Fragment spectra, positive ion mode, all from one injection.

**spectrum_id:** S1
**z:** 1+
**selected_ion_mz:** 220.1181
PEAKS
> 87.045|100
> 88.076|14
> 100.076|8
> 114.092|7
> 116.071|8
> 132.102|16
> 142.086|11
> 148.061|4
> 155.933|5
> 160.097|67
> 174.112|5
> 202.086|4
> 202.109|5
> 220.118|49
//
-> Likely formula C9H17NO5 ([M+H]+, ion C9H18NO5+). Likely class: Carboxylic acids and derivatives. Observed at 0.9 min.
Assigned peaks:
- 87.045 C4H7O2+
- 88.076 C4H10NO+
- 100.076 C5H10NO+
- 114.092 C6H12NO+
- 116.071 C5H10NO2+
- 132.102 C6H14NO2+ (C3H4O3 lost)
- 142.086 C7H12NO2+ (C2H6O3 lost)
- 148.061 C5H10NO4+ (C4H8O lost)
- 160.097 C7H14NO3+ (C2H4O2 lost)
- 174.112 C8H16NO3+ (CH2O2 lost)
- 202.109 C9H16NO4+ (H2O lost)
- 220.118 precursor

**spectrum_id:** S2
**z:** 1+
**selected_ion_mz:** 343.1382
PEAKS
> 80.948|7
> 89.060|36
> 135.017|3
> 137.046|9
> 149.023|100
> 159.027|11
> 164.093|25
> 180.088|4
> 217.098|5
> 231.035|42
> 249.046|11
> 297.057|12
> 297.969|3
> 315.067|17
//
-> Likely formula C16H22O8 ([M+H]+, ion C16H23O8+). Likely class: Benzene and substituted derivatives. Observed at 0.9 min.
Assigned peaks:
- 89.060 C4H9O2+
- 137.046 C4H9O5+
- 149.023 C8H5O3+
Candidates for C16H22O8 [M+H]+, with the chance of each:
- bis[2-(2-hydroxyethoxy)ethyl] benzene-1,2-dicarboxylate, O=C(OCCOCCO)c1ccccc1C(=O)OCCOCCO 0.36
- something else 0.64

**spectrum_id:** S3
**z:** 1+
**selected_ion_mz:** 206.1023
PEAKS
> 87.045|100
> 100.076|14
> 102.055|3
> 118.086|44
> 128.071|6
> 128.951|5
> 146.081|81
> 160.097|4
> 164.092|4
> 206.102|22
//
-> Likely formula C8H15NO5 ([M+H]+, ion C8H16NO5+). Likely class: Carboxylic acids and derivatives. Observed at 0.9 min.
Assigned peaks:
- 87.045 C4H7O2+
- 100.076 C5H10NO+
- 118.086 C5H12NO2+ (C3H4O3 lost)
- 128.071 C6H10NO2+ (C2H6O3 lost)
- 146.081 C6H12NO3+ (C2H4O2 lost)
- 206.102 precursor

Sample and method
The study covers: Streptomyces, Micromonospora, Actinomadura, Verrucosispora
Acquired on: Q Exactive
Time: 7 days
Extract: ethyl acetate
Method: Q Exactive, C18, positive mode
Strain: PTE-004
Material: bacterial culture crude extract
Medium: medium A1
Title: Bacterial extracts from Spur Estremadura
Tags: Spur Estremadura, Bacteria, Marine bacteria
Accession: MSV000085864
